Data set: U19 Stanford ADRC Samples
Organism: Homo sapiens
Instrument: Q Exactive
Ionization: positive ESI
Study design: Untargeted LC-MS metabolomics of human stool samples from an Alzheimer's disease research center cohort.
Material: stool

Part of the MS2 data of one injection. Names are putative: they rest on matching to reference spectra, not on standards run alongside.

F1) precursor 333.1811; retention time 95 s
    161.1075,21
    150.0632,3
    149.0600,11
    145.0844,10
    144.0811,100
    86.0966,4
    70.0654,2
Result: Best ion formula, uncertain: C18H25N2O4+.
Peak formulas, by exact mass: 86.0966: C5H12N+; 144.0811: C10H10N+; 149.0600: C9H9O2+; 161.1075: C10H13N2+

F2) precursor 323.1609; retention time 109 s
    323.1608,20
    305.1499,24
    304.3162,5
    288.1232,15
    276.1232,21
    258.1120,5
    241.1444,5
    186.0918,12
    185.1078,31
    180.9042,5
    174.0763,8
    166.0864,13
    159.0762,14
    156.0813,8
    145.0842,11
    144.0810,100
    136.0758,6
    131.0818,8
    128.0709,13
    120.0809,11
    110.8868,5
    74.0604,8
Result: Ion C16H23N2O5+, likely [M+H]+ of C16H22N2O5; structure open.
Peak formulas, by exact mass: 74.0604: C3H8NO+; 120.0809: C8H10N+; 128.0709: C6H10NO2+; 131.0818: C5H11N2O2+; 136.0758: C8H10NO+; 144.0810: C10H10N+; 156.0813: C11H10N+; 159.0762: C6H11N2O3+; 166.0864: C9H12NO2+; 174.0763: C7H12NO4+; 185.1078: C12H13N2+; 186.0918: C12H12NO+; 241.1444: C13H21O4+ (C3H2N2O lost); 258.1120: C15H16NO3+ (CH7NO2 lost); 276.1232: C15H18NO4+ (CH5NO lost); 288.1232: C16H18NO4+ (H2O + NH3 lost); 305.1499: C16H21N2O4+ (H2O lost); 323.1608: C16H23N2O5+ (precursor)

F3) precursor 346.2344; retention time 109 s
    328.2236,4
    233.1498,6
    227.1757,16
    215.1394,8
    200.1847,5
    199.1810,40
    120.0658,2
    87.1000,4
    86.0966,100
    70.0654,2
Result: Ion C16H32N3O5+, likely [M+H]+ of C16H31N3O5; structure open. Class: Polypeptides.
Peak formulas, by exact mass: 86.0966: C5H12N+; 199.1810: C11H23N2O+; 215.1394: C10H19N2O3+; 227.1757: C12H23N2O2+; 233.1498: C10H21N2O4+; 328.2236: C16H30N3O4+ (H2O lost)

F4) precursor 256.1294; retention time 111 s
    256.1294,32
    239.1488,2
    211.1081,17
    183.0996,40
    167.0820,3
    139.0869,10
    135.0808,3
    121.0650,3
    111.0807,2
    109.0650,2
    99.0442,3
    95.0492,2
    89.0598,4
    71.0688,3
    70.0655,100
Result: Composition C11H18N3O4+; not identified further.
Peak formulas, by exact mass: 70.0655: C4H8N+; 139.0869: C7H11N2O+; 183.0996: C8H13N3O2+•; 211.1081: C10H15N2O3+ (CH3NO lost); 256.1294: C11H18N3O4+ (precursor)

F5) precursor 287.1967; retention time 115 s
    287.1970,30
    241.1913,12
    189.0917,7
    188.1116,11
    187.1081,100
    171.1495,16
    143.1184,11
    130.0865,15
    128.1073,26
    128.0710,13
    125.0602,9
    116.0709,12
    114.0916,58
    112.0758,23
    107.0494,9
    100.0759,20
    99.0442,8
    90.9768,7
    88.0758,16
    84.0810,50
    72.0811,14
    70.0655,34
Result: Best ion formula, uncertain: C14H27N2O4+.
Peak formulas, by exact mass: 70.0655: C4H8N+; 72.0811: C4H10N+; 84.0810: C5H10N+; 88.0758: C4H10NO+; 99.0442: C5H7O2+; 100.0759: C5H10NO+; 107.0494: C7H7O+; 112.0758: C6H10NO+; 114.0916: C6H12NO+; 116.0709: C5H10NO2+; 125.0602: C7H9O2+; 128.0710: C6H10NO2+; 128.1073: C7H14NO+; 130.0865: C6H12NO2+; 143.1184: C7H15N2O+; 171.1495: C9H19N2O+; 187.1081: C8H15N2O3+; 241.1913: C13H25N2O2+ (CH2O2 lost); 287.1970: C14H27N2O4+ (precursor)

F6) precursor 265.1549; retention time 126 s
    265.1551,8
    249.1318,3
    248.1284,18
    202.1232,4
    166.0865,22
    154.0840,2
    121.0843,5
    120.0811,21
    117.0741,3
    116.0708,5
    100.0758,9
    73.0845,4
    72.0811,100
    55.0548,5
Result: Level 2: Valylphenylalanine | C14H20N2O3 | [M+H]+ | CC(C)C(N)C(=O)NC(Cc1ccccc1)C(=O)O. Compound class: Carboxylic acids and derivatives.
Peak formulas, by exact mass: 55.0548: C4H7+; 72.0811: C4H10N+ valine immonium; 100.0758: C5H10NO+ (piece *C(=O)C(N)C(C)C); 116.0708: C5H10NO2+; 120.0811: C8H10N+ phenylalanine immonium; 166.0865: C9H12NO2+ (piece *NC(Cc1ccccc1)C(=O)O); 265.1551: C14H21N2O3+ (precursor)

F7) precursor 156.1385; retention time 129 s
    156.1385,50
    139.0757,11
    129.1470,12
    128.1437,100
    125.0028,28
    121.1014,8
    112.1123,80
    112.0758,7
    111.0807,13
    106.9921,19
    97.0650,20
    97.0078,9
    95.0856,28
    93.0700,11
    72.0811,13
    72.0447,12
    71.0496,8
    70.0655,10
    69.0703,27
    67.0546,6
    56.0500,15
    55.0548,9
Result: Composition C9H18NO+; not identified further.
Peak formulas, by exact mass: 55.0548: C4H7+; 56.0500: C3H6N+; 67.0546: C5H7+ (C4H11NO lost); 69.0703: C5H9+ (C4H9NO lost); 70.0655: C4H8N+ (C5H10O lost); 71.0496: C4H7O+ (C5H11N lost); 72.0447: C3H6NO+ (C6H12 lost); 72.0811: C4H10N+ (C5H8O lost); 93.0700: C7H9+ (C2H9NO lost); 95.0856: C7H11+ (C2H7NO lost); 97.0650: C6H9O+ (C3H9N lost); 111.0807: C7H11O+ (C2H7N lost); 112.0758: C6H10NO+ (C3H8 lost); 112.1123: C7H14N+ (C2H4O lost); 121.1014: C9H13+ (H2O + NH3 lost); 128.1437: C8H18N+ (CO lost); 156.1385: C9H18NO+ (precursor)

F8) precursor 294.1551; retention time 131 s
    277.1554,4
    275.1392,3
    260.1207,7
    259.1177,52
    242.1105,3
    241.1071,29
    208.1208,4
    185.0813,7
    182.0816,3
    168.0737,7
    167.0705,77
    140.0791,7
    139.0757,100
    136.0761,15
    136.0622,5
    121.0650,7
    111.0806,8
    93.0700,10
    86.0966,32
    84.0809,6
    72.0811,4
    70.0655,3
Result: Composition C12H24NO7+; not identified further.
Peak formulas, by exact mass: 93.0700: C7H9+; 111.0806: C7H11O+; 121.0650: C8H9O+; 139.0757: C8H11O2+; 167.0705: C9H11O3+; 185.0813: C9H13O4+; 241.1071: C12H17O5+ (2 H2O + NH3 lost); 259.1177: C12H19O6+ (H2O + NH3 lost)

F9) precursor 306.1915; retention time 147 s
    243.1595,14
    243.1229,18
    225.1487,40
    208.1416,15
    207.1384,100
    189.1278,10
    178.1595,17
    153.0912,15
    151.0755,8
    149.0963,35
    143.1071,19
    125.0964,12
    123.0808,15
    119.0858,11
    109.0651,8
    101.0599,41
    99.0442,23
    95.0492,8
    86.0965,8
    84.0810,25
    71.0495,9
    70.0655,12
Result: Composition C14H28NO6+; not identified further.
Peak formulas, by exact mass: 71.0495: C4H7O+; 95.0492: C6H7O+; 99.0442: C5H7O2+; 101.0599: C5H9O2+; 109.0651: C7H9O+; 119.0858: C9H11+; 123.0808: C8H11O+; 125.0964: C8H13O+; 143.1071: C8H15O2+; 149.0963: C10H13O+; 151.0755: C9H11O2+; 153.0912: C9H13O2+; 178.1595: C12H20N+; 189.1278: C13H17O+; 207.1384: C13H19O2+ (CH9NO4 lost); 225.1487: C13H21O3+ (CH7NO3 lost); 243.1229: C12H19O5+ (C2H9NO lost); 243.1595: C13H23O4+ (CH5NO2 lost)

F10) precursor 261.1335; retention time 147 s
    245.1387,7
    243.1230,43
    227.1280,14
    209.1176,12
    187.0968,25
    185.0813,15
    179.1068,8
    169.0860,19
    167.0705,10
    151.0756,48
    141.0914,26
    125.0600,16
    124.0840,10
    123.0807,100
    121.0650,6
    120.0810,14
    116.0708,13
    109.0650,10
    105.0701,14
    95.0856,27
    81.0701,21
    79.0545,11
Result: Formula only (level 4): C12H20O6, [M+H]+.
Peak formulas, by exact mass: 79.0545: C6H7+; 81.0701: C6H9+; 95.0856: C7H11+; 105.0701: C8H9+; 109.0650: C7H9O+; 121.0650: C8H9O+; 123.0807: C8H11O+; 125.0600: C7H9O2+; 141.0914: C8H13O2+; 151.0756: C9H11O2+; 167.0705: C9H11O3+ (C3H10O3 lost); 169.0860: C9H13O3+ (C3H8O3 lost); 179.1068: C11H15O2+ (CH6O4 lost); 185.0813: C9H13O4+ (C3H8O2 lost); 187.0968: C9H15O4+ (C3H6O2 lost); 243.1230: C12H19O5+ (H2O lost)

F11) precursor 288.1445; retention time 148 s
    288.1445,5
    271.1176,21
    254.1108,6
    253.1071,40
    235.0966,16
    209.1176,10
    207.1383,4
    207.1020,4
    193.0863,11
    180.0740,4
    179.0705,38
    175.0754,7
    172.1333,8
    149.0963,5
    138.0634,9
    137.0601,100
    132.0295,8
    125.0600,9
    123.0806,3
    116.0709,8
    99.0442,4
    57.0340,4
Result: Composition C13H22NO6+; not identified further.
Peak formulas, by exact mass: 57.0340: C3H5O+; 125.0600: C7H9O2+; 137.0601: C8H9O2+; 149.0963: C10H13O+; 172.1333: C9H18NO2+; 175.0754: C11H11O2+; 179.0705: C10H11O3+; 193.0863: C11H13O3+ (C2H9NO3 lost); 207.1020: C12H15O3+ (CH7NO3 lost); 209.1176: C12H17O3+ (CH5NO3 lost); 235.0966: C13H15O4+ (2 H2O + NH3 lost); 253.1071: C13H17O5+ (H2O + NH3 lost); 271.1176: C13H19O6+ (NH3 lost); 288.1445: C13H22NO6+ (precursor)

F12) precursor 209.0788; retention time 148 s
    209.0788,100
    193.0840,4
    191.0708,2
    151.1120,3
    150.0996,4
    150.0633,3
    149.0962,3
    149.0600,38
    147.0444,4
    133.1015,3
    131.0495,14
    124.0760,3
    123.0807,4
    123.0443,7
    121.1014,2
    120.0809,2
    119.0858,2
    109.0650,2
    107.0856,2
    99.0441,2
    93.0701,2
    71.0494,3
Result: Composition C9H14NaO4+; not identified further. Another ion of the same compound would help confirm this.
Peak formulas, by exact mass: 71.0494: C4H7O+; 93.0701: C7H9+; 99.0441: C5H7O2+; 107.0856: C8H11+; 109.0650: C7H9O+; 123.0443: C7H7O2+ (C2H7NaO2 lost); 123.0807: C8H11O+ (CH3NaO3 lost); 131.0495: C9H7O+ (H7NaO3 lost); 149.0600: C9H9O2+ (H5NaO2 lost); 209.0788: C9H14NaO4+ (precursor)

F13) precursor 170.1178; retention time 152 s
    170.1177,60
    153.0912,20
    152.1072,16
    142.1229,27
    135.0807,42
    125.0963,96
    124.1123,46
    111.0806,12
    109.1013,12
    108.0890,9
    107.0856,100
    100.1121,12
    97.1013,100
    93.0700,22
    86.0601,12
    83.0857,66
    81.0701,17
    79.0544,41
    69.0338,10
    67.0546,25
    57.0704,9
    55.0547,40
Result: Level 3: related to the [M+H-H2O]+ ion of Azelaic acid, O=C(O)CCCCCCCC(=O)O, with +HN -O (-0.9840 Da). (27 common, 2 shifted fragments) Ion formula C9H16NO2+. Treat the relationship as a lead only.
Peak formulas, by exact mass: 55.0547: C4H7+; 67.0546: C5H7+; 69.0338: C4H5O+; 79.0544: C6H7+ (C3H9NO2 lost); 81.0701: C6H9+ (C3H7NO2 lost); 83.0857: C6H11+ (C3H5NO2 lost); 93.0700: C7H9+ (C2H7NO2 lost); 97.1013: C7H13+ (C2H3NO2 lost); 100.1121: C6H14N+ (C3H2O2 lost); 107.0856: C8H11+ (CH5NO2 lost); 111.0806: C7H11O+ (C2H5NO lost); 124.1123: C8H14N+ (CH2O2 lost); 125.0963: C8H13O+ (CH3NO lost); 135.0807: C9H11O+ (H2O + NH3 lost); 152.1072: C9H14NO+ (H2O lost); 153.0912: C9H13O2+ (NH3 lost); 170.1177: C9H16NO2+ (precursor)

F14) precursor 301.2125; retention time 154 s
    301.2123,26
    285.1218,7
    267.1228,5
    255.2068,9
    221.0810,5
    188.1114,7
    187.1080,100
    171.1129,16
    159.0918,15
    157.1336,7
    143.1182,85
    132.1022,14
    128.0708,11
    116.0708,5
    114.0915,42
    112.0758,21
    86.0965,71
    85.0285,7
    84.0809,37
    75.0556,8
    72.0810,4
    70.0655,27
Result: Ion C15H29N2O4+, likely [M+H]+ of C15H28N2O4; structure open.
Peak formulas, by exact mass: 70.0655: C4H8N+; 72.0810: C4H10N+; 75.0556: C2H7N2O+; 84.0809: C5H10N+; 85.0285: C4H5O2+; 86.0965: C5H12N+; 112.0758: C6H10NO+; 114.0915: C6H12NO+; 116.0708: C5H10NO2+; 128.0708: C6H10NO2+; 132.1022: C6H14NO2+; 143.1182: C7H15N2O+; 157.1336: C8H17N2O+; 159.0918: C10H11N2+; 171.1129: C8H15N2O2+; 187.1080: C8H15N2O3+; 255.2068: C14H27N2O2+ (CH2O2 lost); 301.2123: C15H29N2O4+ (precursor)

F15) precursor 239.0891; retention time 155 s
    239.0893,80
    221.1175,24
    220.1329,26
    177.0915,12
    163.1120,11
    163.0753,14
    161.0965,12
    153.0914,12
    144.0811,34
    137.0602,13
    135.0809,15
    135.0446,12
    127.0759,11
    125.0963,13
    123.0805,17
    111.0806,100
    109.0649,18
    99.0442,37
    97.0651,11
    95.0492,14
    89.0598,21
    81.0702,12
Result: Composition C10H16NaO5+; not identified further. Another ion of the same compound would help confirm this.
Peak formulas, by exact mass: 81.0702: C6H9+; 89.0598: C4H9O2+; 95.0492: C6H7O+; 97.0651: C6H9O+; 99.0442: C5H7O2+; 109.0649: C7H9O+; 111.0806: C7H11O+; 123.0805: C8H11O+; 125.0963: C8H13O+; 127.0759: C7H11O2+; 135.0446: C8H7O2+; 135.0809: C9H11O+; 137.0602: C8H9O2+; 153.0914: C9H13O2+ (CH3NaO3 lost); 163.0753: C10H11O2+ (H5NaO3 lost); 239.0893: C10H16NaO5+ (precursor)

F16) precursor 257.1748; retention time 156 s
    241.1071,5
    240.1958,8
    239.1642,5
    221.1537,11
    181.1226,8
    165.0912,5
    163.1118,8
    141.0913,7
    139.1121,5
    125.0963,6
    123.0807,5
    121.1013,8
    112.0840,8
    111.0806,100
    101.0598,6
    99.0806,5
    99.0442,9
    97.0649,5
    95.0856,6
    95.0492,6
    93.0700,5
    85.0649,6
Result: Composition C14H25O4+; not identified further.
Peak formulas, by exact mass: 85.0649: C5H9O+; 93.0700: C7H9+; 95.0492: C6H7O+; 95.0856: C7H11+; 97.0649: C6H9O+; 99.0442: C5H7O2+; 99.0806: C6H11O+; 101.0598: C5H9O2+; 111.0806: C7H11O+; 121.1013: C9H13+; 123.0807: C8H11O+; 125.0963: C8H13O+; 139.1121: C9H15O+; 141.0913: C8H13O2+; 163.1118: C11H15O+ (C3H10O3 lost); 181.1226: C11H17O2+ (C3H8O2 lost); 221.1537: C14H21O2+ (2 H2O lost); 239.1642: C14H23O3+ (H2O lost)

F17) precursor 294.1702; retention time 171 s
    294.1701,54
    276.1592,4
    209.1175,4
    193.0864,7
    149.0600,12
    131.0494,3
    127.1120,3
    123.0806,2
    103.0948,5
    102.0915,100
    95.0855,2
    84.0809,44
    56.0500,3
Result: Composition C16H24NO4+; not identified further.
Peak formulas, by exact mass: 84.0809: C5H10N+; 102.0915: C5H12NO+; 149.0600: C9H9O2+; 193.0864: C11H13O3+; 209.1175: C12H17O3+ (C4H7NO lost); 294.1701: C16H24NO4+ (precursor)

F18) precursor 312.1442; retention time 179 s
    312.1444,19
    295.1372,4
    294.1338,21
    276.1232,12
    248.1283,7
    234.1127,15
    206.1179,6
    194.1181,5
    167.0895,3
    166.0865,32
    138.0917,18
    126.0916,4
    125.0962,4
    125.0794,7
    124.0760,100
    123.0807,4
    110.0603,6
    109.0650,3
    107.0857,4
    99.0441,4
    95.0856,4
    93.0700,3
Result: Composition C15H22NO6+; not identified further.
Peak formulas, by exact mass: 99.0441: C5H7O2+; 107.0857: C8H11+; 110.0603: C6H8NO+; 124.0760: C7H10NO+; 126.0916: C7H12NO+; 138.0917: C8H12NO+; 166.0865: C9H12NO2+; 194.1181: C11H16NO2+; 206.1179: C12H16NO2+; 234.1127: C13H16NO3+ (C2H6O3 lost); 248.1283: C14H18NO3+ (CH2O2 + H2O lost); 276.1232: C15H18NO4+ (2 H2O lost); 294.1338: C15H20NO5+ (H2O lost); 312.1444: C15H22NO6+ (precursor)

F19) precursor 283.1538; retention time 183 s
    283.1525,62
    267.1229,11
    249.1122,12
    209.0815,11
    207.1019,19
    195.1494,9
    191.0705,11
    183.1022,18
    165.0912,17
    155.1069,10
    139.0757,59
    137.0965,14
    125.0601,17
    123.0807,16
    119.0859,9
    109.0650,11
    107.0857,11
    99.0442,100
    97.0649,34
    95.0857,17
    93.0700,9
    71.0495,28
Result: Not annotated.

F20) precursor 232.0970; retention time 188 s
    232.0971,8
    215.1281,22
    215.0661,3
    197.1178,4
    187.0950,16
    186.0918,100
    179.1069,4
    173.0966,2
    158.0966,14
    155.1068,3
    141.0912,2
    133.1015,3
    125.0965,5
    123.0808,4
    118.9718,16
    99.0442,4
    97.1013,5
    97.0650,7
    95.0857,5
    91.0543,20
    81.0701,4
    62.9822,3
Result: Composition C13H14NO3+; not identified further.
Peak formulas, by exact mass: 81.0701: C6H9+; 91.0543: C7H7+; 95.0857: C7H11+; 97.0650: C6H9O+; 158.0966: C11H12N+ (C2H2O3 lost); 186.0918: C12H12NO+ (CH2O2 lost); 232.0971: C13H14NO3+ (precursor)

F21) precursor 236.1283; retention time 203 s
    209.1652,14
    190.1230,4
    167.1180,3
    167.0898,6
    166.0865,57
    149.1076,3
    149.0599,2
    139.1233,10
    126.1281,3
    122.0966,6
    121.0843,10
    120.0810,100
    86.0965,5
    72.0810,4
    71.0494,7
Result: [M+H]+ of Phe-C4:0 (C13H17NO3); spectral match. CCCC(=O)NC(Cc1ccccc1)C(=O)O.
Peak formulas, by exact mass: 71.0494: C4H7O+ (piece *C(=O)CCC); 120.0810: C8H10N+ phenylalanine immonium; 149.0599: C9H9O2+ (piece *C(Cc1ccccc1)C(=O)O); 166.0865: C9H12NO2+ (piece *NC(Cc1ccccc1)C(=O)O); 190.1230: C12H16NO+ (CH2O2 lost)

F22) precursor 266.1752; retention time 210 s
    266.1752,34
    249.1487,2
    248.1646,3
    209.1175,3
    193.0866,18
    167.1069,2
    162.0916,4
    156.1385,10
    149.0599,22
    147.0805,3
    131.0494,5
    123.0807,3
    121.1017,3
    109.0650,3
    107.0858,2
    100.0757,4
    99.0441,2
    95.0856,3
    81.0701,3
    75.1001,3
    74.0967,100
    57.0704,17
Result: Composition C15H24NO3+; not identified further.
Peak formulas, by exact mass: 57.0704: C4H9+; 74.0967: C4H12N+; 131.0494: C9H7O+; 149.0599: C9H9O2+; 156.1385: C9H18NO+; 193.0866: C11H13O3+ (C4H11N lost); 266.1752: C15H24NO3+ (precursor)

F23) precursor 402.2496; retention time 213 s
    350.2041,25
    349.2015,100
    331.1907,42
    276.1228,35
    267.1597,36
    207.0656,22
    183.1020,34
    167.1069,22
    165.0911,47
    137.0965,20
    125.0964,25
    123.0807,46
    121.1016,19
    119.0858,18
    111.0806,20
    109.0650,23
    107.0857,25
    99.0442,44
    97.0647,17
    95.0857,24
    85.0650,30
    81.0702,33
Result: Ion C20H36NO7+, likely [M+NH4]+ of C20H32O7; structure open.
Peak formulas, by exact mass: 81.0702: C6H9+; 85.0650: C5H9O+; 95.0857: C7H11+; 97.0647: C6H9O+; 99.0442: C5H7O2+; 107.0857: C8H11+; 109.0650: C7H9O+; 111.0806: C7H11O+; 119.0858: C9H11+; 121.1016: C9H13+; 123.0807: C8H11O+; 125.0964: C8H13O+; 137.0965: C9H13O+; 165.0911: C10H13O2+; 167.1069: C10H15O2+; 183.1020: C10H15O3+; 207.0656: C11H11O4+; 267.1597: C15H23O4+; 331.1907: C20H27O4+ (H9NO3 lost); 349.2015: C20H29O5+ (2 H2O + NH3 lost)

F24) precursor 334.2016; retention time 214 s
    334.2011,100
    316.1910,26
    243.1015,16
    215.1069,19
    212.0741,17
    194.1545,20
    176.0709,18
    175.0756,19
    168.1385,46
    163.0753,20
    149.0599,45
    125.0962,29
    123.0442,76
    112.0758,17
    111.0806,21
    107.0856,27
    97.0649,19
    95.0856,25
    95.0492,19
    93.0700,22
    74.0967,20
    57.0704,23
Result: Composition C19H28NO4+; not identified further.
Peak formulas, by exact mass: 57.0704: C4H9+; 74.0967: C4H12N+; 93.0700: C7H9+; 95.0492: C6H7O+; 95.0856: C7H11+; 97.0649: C6H9O+; 107.0856: C8H11+; 111.0806: C7H11O+; 112.0758: C6H10NO+; 123.0442: C7H7O2+; 125.0962: C8H13O+; 149.0599: C9H9O2+; 163.0753: C10H11O2+; 168.1385: C10H18NO+; 175.0756: C11H11O2+; 176.0709: C10H10NO2+; 194.1545: C12H20NO+; 215.1069: C14H15O2+; 316.1910: C19H26NO3+ (H2O lost); 334.2011: C19H28NO4+ (precursor)

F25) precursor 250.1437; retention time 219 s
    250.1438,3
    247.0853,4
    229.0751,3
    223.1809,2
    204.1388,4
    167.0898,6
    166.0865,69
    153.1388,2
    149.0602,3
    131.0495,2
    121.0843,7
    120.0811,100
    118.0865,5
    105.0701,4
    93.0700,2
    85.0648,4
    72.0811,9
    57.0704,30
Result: Composition C14H20NO3+; not identified further.
Peak formulas, by exact mass: 57.0704: C4H9+; 72.0811: C4H10N+; 85.0648: C5H9O+; 105.0701: C8H9+; 118.0865: C5H12NO2+; 120.0811: C8H10N+; 166.0865: C9H12NO2+ (C5H8O lost); 250.1438: C14H20NO3+ (precursor)
